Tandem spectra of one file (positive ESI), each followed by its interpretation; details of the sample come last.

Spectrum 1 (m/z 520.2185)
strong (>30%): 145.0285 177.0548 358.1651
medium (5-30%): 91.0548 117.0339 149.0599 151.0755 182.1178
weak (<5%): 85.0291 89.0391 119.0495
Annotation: Fragments: 358.1651 C20H24NO5+, 177.0548 C10H9O3+, 145.0285 C9H5O2+. Ion formula C26H34NO10+; adduct and structure open. Energy setting: 27.5.

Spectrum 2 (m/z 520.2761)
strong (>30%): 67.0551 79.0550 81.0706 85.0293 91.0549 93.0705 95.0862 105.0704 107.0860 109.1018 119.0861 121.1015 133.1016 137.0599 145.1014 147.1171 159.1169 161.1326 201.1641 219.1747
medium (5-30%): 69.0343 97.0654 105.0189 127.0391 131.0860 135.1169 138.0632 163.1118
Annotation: Peaks explained: 219.1747 C15H23O+, 81.0706 C6H9+. Ion formula C24H42NO11+; adduct and structure open. Energy setting: 27.5.

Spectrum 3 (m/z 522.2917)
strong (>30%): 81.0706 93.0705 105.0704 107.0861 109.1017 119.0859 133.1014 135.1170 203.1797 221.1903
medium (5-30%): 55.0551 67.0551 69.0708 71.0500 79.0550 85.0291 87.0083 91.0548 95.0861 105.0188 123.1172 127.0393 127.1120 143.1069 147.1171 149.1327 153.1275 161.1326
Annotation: Fragment formulas: 135.1170 C10H15+, 81.0706 C6H9+. C24H44NO11+; most likely C24H40O11 as [M+NH4]+. No structure assigned. Energy setting: 27.5.

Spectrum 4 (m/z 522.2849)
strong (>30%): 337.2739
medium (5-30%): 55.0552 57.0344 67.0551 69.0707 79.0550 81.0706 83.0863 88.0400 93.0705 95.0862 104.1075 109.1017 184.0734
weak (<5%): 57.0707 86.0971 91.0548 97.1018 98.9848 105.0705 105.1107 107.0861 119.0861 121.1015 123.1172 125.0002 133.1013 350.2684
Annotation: Main product ions: 337.2739 C21H37O3+, 95.0862 C7H11+, 81.0706 C6H9+, 67.0551 C5H7+. Ion formula C24H45NO9P+; adduct and structure open. Class: Glycerophospholipids. Energy setting: 27.5.

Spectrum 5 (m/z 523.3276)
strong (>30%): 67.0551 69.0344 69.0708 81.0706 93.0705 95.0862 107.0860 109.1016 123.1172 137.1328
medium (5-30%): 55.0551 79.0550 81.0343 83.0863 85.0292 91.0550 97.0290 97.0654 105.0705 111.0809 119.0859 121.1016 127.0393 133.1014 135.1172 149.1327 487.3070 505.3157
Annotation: Peaks explained: 95.0862 C7H11+, 81.0706 C6H9+. Ion formula C29H47O8+; adduct and structure open. Energy setting: 27.5.

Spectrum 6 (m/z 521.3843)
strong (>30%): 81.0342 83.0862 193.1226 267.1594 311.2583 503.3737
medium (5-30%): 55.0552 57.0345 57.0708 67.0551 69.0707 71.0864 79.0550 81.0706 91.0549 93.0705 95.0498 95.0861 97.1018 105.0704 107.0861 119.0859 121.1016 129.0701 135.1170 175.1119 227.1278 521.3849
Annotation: Main product ions: 503.3737 C31H51O5+, 311.2583 C19H35O3+, 267.1594 C15H23O4+, 193.1226 C12H17O2+, 83.0862 C6H11+, 81.0342 C5H5O+. Tentative composition C31H53O6+. Energy setting: 27.5.

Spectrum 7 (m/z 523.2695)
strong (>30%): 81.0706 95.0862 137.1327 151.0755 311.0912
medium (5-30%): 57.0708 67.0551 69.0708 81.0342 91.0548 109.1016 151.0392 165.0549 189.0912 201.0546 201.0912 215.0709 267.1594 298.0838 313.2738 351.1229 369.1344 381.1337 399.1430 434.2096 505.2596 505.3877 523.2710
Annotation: Fragments: 311.0912 C18H15O5+, 151.0755 C9H11O2+, 151.0392 C8H7O3+, 137.1327 C10H17+, 95.0862 C7H11+, 81.0706 C6H9+. Tentative composition C31H39O7+. Energy setting: 27.5.

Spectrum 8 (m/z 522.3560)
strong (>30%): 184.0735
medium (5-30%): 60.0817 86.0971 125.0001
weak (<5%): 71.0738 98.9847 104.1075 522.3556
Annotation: Peaks explained: 184.0735 C5H15NO4P+, 125.0001 C2H6O4P+, 86.0971 C5H12N+, 60.0817 C3H10N+. lysophosphatidylcholine; LPC 18:1; C26H52NO7P; [M+H]+. Energy setting: 27.5.

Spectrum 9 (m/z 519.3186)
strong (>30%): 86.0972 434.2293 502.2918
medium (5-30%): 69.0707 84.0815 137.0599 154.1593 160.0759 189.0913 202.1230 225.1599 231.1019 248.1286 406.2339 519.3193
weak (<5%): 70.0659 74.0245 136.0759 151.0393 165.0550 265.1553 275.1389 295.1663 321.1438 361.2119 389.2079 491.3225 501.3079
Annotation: Main product ions: 502.2918 C27H40N3O6+, 434.2293 C22H32N3O6+, 248.1286 C14H18NO3+, 202.1230 C13H16NO+, 154.1593 C10H20N+, 86.0972 C5H12N+. C27H43N4O6+; most likely C27H42N4O6 as [M+H]+. No structure assigned. Class: Carboxylic acids and derivatives. Energy setting: 27.5.

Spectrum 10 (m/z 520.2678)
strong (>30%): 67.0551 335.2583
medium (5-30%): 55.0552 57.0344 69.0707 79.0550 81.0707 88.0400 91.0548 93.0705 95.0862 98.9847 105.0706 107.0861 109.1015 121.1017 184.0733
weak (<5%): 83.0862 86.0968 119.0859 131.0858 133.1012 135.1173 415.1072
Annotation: Peaks explained: 335.2583 C21H35O3+, 95.0862 C7H11+, 81.0707 C6H9+, 67.0551 C5H7+. Ion formula C24H43NO9P+; adduct and structure open. Class: Glycerophospholipids. Energy setting: 27.5.

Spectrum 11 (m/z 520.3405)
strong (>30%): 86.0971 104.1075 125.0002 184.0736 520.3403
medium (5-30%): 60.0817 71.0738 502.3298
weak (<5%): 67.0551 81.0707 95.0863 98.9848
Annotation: Assigned ions: 184.0736 C5H15NO4P+, 125.0002 C2H6O4P+, 104.1075 C5H14NO+, 86.0971 C5H12N+. Fragments are those of a lysophosphatidylcholine. Mass fits LPC 18:2, C26H50NO7P, as [M+H]+. The chain is known only by its carbons and double bonds. Energy setting: 27.5.

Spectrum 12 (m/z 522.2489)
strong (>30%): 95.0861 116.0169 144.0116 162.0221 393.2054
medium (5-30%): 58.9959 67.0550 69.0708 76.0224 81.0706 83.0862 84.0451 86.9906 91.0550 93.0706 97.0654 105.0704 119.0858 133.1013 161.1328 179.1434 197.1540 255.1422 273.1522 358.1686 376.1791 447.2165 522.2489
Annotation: Main product ions: 162.0221 C5H8NO3S+, 116.0169 C4H6NOS+. C22H40N3O9S+; most likely C22H39N3O9S as [M+H]+. No structure assigned. Class: Carboxylic acids and derivatives. Energy setting: 27.5.
Candidates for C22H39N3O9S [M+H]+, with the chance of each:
  NC(CCC(=O)NC(CSC(CCCCCCCCCO)CC(=O)O)C(=O)NCC(=O)O)C(=O)O (in silico), p=0.17
  something else, p=0.83

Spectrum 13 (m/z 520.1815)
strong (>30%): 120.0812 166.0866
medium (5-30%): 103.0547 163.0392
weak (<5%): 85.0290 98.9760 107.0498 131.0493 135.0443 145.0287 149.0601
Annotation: Fragment formulas: 166.0866 C9H12NO2+, 163.0392 C9H7O3+. Formula only (level 4): ion C25H30NO11+; adduct uncertain. Energy setting: 27.5.

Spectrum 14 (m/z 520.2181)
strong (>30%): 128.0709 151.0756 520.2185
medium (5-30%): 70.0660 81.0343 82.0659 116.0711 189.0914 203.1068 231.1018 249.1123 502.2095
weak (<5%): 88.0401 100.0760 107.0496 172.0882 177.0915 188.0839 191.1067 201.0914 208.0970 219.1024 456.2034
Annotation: Assigned ions: 151.0756 C9H11O2+, 128.0709 C6H10NO2+. Tentative composition C26H34NO10+. Energy setting: 27.5.

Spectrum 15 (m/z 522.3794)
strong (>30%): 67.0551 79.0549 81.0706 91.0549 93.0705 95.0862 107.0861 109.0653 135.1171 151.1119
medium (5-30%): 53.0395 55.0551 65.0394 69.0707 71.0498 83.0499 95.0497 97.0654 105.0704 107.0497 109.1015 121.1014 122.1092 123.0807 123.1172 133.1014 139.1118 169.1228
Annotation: Peaks explained: 135.1171 C10H15+, 107.0861 C8H11+, 93.0705 C7H9+, 81.0706 C6H9+. Tentative composition C30H52NO6+. Energy setting: 27.5.

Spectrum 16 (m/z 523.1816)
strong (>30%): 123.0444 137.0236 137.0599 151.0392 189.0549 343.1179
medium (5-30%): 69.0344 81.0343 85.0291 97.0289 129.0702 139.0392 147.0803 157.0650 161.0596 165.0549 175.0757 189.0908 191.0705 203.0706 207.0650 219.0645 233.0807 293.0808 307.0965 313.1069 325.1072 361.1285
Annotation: C25H31O12+; most likely C25H30O12 as [M+H]+. No structure assigned. Energy setting: 27.5.

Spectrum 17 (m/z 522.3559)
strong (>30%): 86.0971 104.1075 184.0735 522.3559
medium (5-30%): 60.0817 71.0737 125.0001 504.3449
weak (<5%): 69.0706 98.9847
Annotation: Fragments: 504.3449 C26H51NO6P+, 184.0735 C5H15NO4P+, 125.0001 C2H6O4P+, 104.1075 C5H14NO+, 86.0971 C5H12N+, 60.0817 C3H10N+. [M+H]+ of LPC 18:1, C26H52NO7P (rule-based lipid annotation). Energy setting: 27.5.

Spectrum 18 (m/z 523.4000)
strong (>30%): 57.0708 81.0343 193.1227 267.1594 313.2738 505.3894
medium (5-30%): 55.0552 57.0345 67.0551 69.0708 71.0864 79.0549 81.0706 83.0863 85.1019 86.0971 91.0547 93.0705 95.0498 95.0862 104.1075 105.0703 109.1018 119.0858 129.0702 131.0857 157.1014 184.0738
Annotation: Fragments: 505.3894 C31H53O5+, 313.2738 C19H37O3+, 267.1594 C15H23O4+, 193.1227 C12H17O2+, 81.0343 C5H5O+, 57.0708 C4H9+. C31H55O6+; most likely C31H54O6 as [M+H]+. No structure assigned. Energy setting: 27.5.

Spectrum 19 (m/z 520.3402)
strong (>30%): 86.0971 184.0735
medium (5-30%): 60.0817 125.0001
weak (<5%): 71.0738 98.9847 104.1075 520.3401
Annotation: Fragment formulas: 184.0735 C5H15NO4P+, 86.0971 C5H12N+. Fragments are those of a lysophosphatidylcholine. Mass fits LPC 18:2, C26H50NO7P, as [M+H]+. Double-bond position and branching are not determined. Energy setting: 27.5.

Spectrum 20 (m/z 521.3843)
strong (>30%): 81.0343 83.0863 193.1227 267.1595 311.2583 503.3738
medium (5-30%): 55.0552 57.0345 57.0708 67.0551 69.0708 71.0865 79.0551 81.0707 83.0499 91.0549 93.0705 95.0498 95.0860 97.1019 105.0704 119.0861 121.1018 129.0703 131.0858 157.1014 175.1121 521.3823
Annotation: Tentative composition C31H53O6+. Energy setting: 27.5.

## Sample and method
Source given for the study: Zanthoxylum armatum
Instrument: Q Exactive
Title: Reference metabolome of Zanthoxylum armatum, several tissues, redundant spectra removed
